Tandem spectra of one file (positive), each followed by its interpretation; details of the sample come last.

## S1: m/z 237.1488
237.1487 100 precursor
159.1170 28 C12H15+ (C2H6O3 lost)
181.0861 15 C10H13O3+ (C4H8 lost)
219.1380 11 C14H19O2+ (H2O lost)
163.0755 10 C10H11O2+ (C4H10O lost)
177.1274 9 C12H17O+ (C2H4O2 lost)
135.0805 6 C9H11O+
121.0649 6 C8H9O+
131.0856 6 C10H11+
137.0599 6 C8H9O2+
What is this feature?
Ion C14H21O3+, likely [M+H]+ of C14H20O3; structure open. Estimated probability 0.90. Elutes at 361 s.

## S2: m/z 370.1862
335.1490 100 C18H23O6+ (H2O + NH3 lost)
353.1599 71 C18H25O7+ (NH3 lost)
307.1543 48 C17H23O5+ (CH5NO2 lost)
275.1280 47 C16H19O4+ (C2H9NO3 lost)
289.1436 45 C17H21O4+ (CH7NO3 lost)
317.1386 42 C18H21O5+ (2 H2O + NH3 lost)
321.1337 42 C17H21O6+ (CH7NO lost)
303.1230 37 C17H19O5+ (CH9NO2 lost)
229.1226 33 C15H17O2+
257.1174 31 C16H17O3+
What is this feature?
Ion C18H28NO7+, likely [M+NH4]+ of C18H24O7; structure open. Estimated probability 0.99. Elutes at 364 s.

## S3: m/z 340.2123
322.2015 100 C18H28NO4+ (H2O lost)
305.1383 64
304.1916 48 C18H26NO3+ (2 H2O lost)
323.1493 43
91.0543 33 C7H7+
131.0856 31 C10H11+
119.0856 25 C9H11+
93.0700 22 C7H9+
105.0700 21 C8H9+
277.1435 20 C16H21O4+ (C2H9NO lost)
What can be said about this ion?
Ion formula C18H30NO5+; adduct and structure open. Estimated probability 0.99. Elutes at 366 s.

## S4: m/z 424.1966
389.1610 100 C21H25O7+ (H2O + NH3 lost)
407.1702 76 C21H27O8+ (NH3 lost)
343.1552 48 C20H23O5+ (CH7NO3 lost)
371.1497 47 C21H23O6+ (2 H2O + NH3 lost)
361.1665 46
329.1399 36
375.1454 35 C20H23O7+ (CH7NO lost)
311.1290 33 C19H19O4+
389.1995 33
371.1881 32
What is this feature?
Ion C21H30NO8+, likely [M+NH4]+ of C21H26O8; structure open. Estimated probability 0.94. Elutes at 367 s.

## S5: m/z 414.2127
379.1759 100 C20H27O7+ (H2O + NH3 lost)
361.1649 82 C20H25O6+ (2 H2O + NH3 lost)
379.1376 60
347.1496 55 C19H23O6+ (CH9NO2 lost)
333.1701 55 C19H25O5+ (CH7NO3 lost)
301.1436 53 C18H21O4+
319.1542 51 C18H23O5+ (C2H9NO3 lost)
160.0871 47
319.1174 43 C17H19O6+ (C3H13NO2 lost)
365.1226 42
Identity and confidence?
Ion C20H32NO8+, likely [M+NH4]+ of C20H28O8; structure open. Estimated probability 0.99. Elutes at 369 s.

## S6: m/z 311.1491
265.1438 100 C15H21O4+ (CH2O2 lost)
233.1176 84 C14H17O3+ (C2H6O3 lost)
205.1226 42 C13H17O2+
311.1490 33 precursor
215.1071 22 C14H15O2+ (C2H8O4 lost)
187.1119 19 C13H15O+
191.1068 15 C12H15O2+
83.0494 12 C5H7O+
97.0649 12 C6H9O+
261.1122 12 C15H17O4+ (CH6O2 lost)
Best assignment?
Ion C16H23O6+, likely [M+H]+ of C16H22O6; structure open. Estimated probability 0.98. Elutes at 373 s.

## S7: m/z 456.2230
421.1866 100 C22H29O8+ (H2O + NH3 lost)
438.1598 85
152.0708 73 C8H10NO2+
403.1771 72
343.1545 68 C20H23O5+
421.1460 64
389.1604 63 C21H25O7+ (CH9NO2 lost)
375.1815 59 C21H27O6+ (CH7NO3 lost)
361.1280 55 C19H21O7+ (C3H13NO2 lost)
315.1594 51 C19H23O4+
Best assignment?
Ion formula C22H34NO9+; adduct and structure open. Estimated probability 0.98. Elutes at 374 s.

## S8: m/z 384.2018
349.1645 100 C19H25O6+ (H2O + NH3 lost)
331.1536 63 C19H23O5+ (2 H2O + NH3 lost)
303.1587 58 C18H23O4+ (CH7NO3 lost)
367.1754 56 C19H27O7+ (NH3 lost)
289.1431 47 C17H21O4+ (C2H9NO3 lost)
349.1274 43
317.1384 42 C18H21O5+ (CH9NO2 lost)
321.1695 41 C18H25O5+ (CH5NO2 lost)
271.1326 41 C17H19O3+
367.1364 40
What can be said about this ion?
Ion C19H30NO7+, likely [M+NH4]+ of C19H26O7; structure open. Estimated probability 0.97. Elutes at 374 s.

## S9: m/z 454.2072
419.1702 100 C22H27O8+ (H2O + NH3 lost)
373.1650 62 C21H25O6+ (CH7NO3 lost)
437.1823 61 C22H29O9+ (NH3 lost)
405.1554 55 C21H25O8+ (CH7NO lost)
359.1492 49 C20H23O6+ (C2H9NO3 lost)
401.1586 48
387.1427 48
391.1774 43
341.1384 43 C20H21O5+
313.1437 39 C19H21O4+
What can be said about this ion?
Ion C22H32NO9+, likely [M+NH4]+ of C22H28O9; structure open. Estimated probability 0.96. Elutes at 376 s.

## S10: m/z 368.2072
333.1707 100 C19H25O5+ (H2O + NH3 lost)
351.1815 80 C19H27O6+ (NH3 lost)
351.1443 72
333.1337 60
315.1600 53 C19H23O4+ (2 H2O + NH3 lost)
128.1071 49
287.1647 47 C18H23O3+ (CH7NO3 lost)
305.1755 44 C18H25O4+ (CH5NO2 lost)
305.1390 40 C17H21O5+ (C2H9NO lost)
273.1129 35 C16H17O4+ (C3H13NO2 lost)
Best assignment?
Ion formula C19H30NO6+; adduct and structure open. Estimated probability 1.00. Elutes at 378 s.

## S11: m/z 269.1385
237.1125 100 C13H17O4+ (CH4O lost)
209.1174 100 C12H17O3+ (C2H4O2 lost)
226.1468 97
111.0442 94 C6H7O2+
177.0912 83 C11H13O2+ (C3H8O3 lost)
191.1069 83 C12H15O2+ (C2H6O3 lost)
205.0862 67 C12H13O3+ (C2H8O2 lost)
195.1018 58 C11H15O3+ (C3H6O2 lost)
135.1169 53 C10H15+
123.1170 37 C9H15+
Identity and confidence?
Ion C14H21O5+, likely [M+H]+ of C14H20O5; structure open. Estimated probability 0.93. Elutes at 379 s.

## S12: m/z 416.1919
381.1538 100 C19H25O8+ (H2O + NH3 lost)
321.1336 85 C17H21O6+ (C2H9NO3 lost)
367.1390 81 C18H23O8+ (CH7NO lost)
349.1281 79 C18H21O7+ (CH9NO2 lost)
109.1014 70 C8H13+
303.1228 64 C17H19O5+
275.1281 61 C16H19O4+
289.1073 60 C16H17O5+
353.1601 49 C18H25O7+ (CH5NO2 lost)
363.1808 49
What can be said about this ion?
Ion C19H30NO9+, likely [M+NH4]+ of C19H26O9; structure open. Estimated probability 0.96. Elutes at 379 s.

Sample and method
Source given for the study: Ocean Environmental Samples
Mass spectrometer: Q Exactive
Study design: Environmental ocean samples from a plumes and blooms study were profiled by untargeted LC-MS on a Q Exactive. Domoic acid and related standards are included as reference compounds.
This injection: method: Q Exactive LC-MS
Data set: 220420 PlumesBlooms EnvMetabOrbi
